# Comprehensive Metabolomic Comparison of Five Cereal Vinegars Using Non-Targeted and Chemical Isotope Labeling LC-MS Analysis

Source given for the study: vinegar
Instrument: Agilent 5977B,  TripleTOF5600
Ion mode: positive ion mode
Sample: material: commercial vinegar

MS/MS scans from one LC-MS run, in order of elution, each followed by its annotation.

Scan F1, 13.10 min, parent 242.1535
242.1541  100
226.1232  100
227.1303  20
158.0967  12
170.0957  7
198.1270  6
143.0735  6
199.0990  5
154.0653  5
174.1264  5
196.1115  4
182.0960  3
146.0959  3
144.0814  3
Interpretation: The ion is C16H20NO+.
Peak formulas, by exact mass: 242.1541 precursor; 227.1303 C15H17NO+•; 226.1232 C15H16NO+ (loss of CH4); 198.1270 C14H16N+ (loss of C2H4O); 170.0957 C12H12N+ (loss of C4H8O); 158.0967 C11H12N+ (loss of C5H8O); 154.0653 C11H8N+ (loss of C5H12O)

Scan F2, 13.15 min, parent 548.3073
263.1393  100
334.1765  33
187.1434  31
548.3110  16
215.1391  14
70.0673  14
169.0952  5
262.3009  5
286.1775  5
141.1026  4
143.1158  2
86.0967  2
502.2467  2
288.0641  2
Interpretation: Ion C27H42N5O7+, likely [M+H]+ of C27H41N5O7; structure open. Likely class: Polypeptides.
Chance of each structure for C27H41N5O7 [M+H]+: 5% CCC(C)C(NC(=O)C(N)C(C)O)C(=O)NC(C)C(=O)N1CCCC1C(=O)NC(Cc1ccccc1)C(=O)O (in silico); 5% CC(C)CC(NC(=O)C(N)C(C)O)C(=O)NC(C)C(=O)N1CCCC1C(=O)NC(Cc1ccccc1)C(=O)O (in silico); 90% other
Peak formulas, by exact mass: 548.3110 precursor; 334.1765 C17H24N3O4+; 286.1775 C13H24N3O4+; 263.1393 C14H19N2O3+; 215.1391 C10H19N2O3+; 141.1026 C7H13N2O+

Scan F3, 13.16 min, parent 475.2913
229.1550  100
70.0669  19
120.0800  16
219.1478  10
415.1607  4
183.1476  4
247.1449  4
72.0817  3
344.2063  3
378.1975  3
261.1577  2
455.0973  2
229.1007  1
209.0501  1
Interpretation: Ion C25H39N4O5+, likely [M+H]+ of C25H38N4O5; structure open.
Chance of each structure for C25H38N4O5 [M+H]+: 12% CCC(C)C(NC(=O)C1CCCN1C(=O)C(Cc1ccccc1)NC(=O)C(N)C(C)C)C(=O)O (in silico); 5% CC(C)CC(NC(=O)C1CCCN1C(=O)C(Cc1ccccc1)NC(=O)C(N)C(C)C)C(=O)O (in silico); 83% other
Peak formulas, by exact mass: 247.1449 C14H19N2O2+; 229.1550 C11H21N2O3+; 120.0800 C8H10N+

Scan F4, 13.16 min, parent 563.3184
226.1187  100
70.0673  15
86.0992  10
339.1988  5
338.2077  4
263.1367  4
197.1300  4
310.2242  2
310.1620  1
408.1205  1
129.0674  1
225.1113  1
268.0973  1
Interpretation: The ion is C27H43N6O7+. Another ion of the same compound would help confirm this.
Peak formulas, by exact mass: 338.2077 C17H28N3O4+; 226.1187 C10H16N3O3+

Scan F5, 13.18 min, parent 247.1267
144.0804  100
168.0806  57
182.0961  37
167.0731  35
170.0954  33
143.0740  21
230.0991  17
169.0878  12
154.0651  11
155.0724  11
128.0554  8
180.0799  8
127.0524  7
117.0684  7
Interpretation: Ion C14H19N2S+, likely [M+H]+ of C14H18N2S; structure open. Likely class: Harmala alkaloids.
Chance of each structure for C14H18N2S [M+H]+: 15% CSCCC1NCCc2c1[nH]c1ccccc21 (in silico); 85% other
Peak formulas, by exact mass: 230.0991 C14H16NS+ (loss of NH3); 182.0961 C13H12N+ (loss of CH7NS); 168.0806 C12H10N+ (loss of C2H9NS); 155.0724 C11H9N+•; 154.0651 C11H8N+ (loss of C3H11NS); 144.0804 C10H10N+; 143.0740 C10H9N+•

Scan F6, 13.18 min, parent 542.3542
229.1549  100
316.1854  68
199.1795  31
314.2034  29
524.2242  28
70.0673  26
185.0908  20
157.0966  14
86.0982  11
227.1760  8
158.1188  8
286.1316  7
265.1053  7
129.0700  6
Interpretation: Ion C26H48N5O7+, likely [M+H]+ of C26H47N5O7; structure open. Likely class: Polypeptides.
Peak formulas, by exact mass: 314.2034 C10H28N5O6+; 286.1316 C14H16N5O2+; 265.1053 C9H17N2O7+; 229.1549 C11H21N2O3+; 227.1760 C12H23N2O2+; 185.0908 C6H11N5O2+•; 158.1188 C8H16NO2+; 129.0700 C10H9+

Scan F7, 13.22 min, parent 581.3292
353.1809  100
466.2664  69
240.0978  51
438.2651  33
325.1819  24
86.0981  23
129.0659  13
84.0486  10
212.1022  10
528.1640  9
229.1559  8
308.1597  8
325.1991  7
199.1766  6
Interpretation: Ion C27H45N6O8+, likely [M+H]+ of C27H44N6O8; structure open. Likely class: Polypeptides.
Peak formulas, by exact mass: 466.2664 C22H36N5O6+; 240.0978 C10H14N3O4+; 229.1559 C11H21N2O3+; 129.0659 C5H9N2O2+

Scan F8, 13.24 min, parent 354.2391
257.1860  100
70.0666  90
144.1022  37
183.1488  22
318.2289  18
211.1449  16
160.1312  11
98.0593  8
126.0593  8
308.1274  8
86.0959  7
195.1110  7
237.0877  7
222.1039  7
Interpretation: Ion C18H32N3O4+, likely [M+H]+ of C18H31N3O4; structure open.
Chance of each structure for C18H31N3O4 [M+H]+: 10% CCOC(=O)C(CC(C)C)NC(=O)C1CCCN1C(=O)C1CCCN1 (in silico); 7% CCOC(=O)C1CCCN1C(=O)C(NC(=O)C1CCCN1)C(C)CC (in silico); 83% other
Peak formulas, by exact mass: 257.1860 C13H25N2O3+ (loss of C5H7NO); 211.1449 C11H19N2O2+; 183.1488 C10H19N2O+; 144.1022 C7H14NO2+; 98.0593 C5H8NO+; 86.0959 C5H12N+
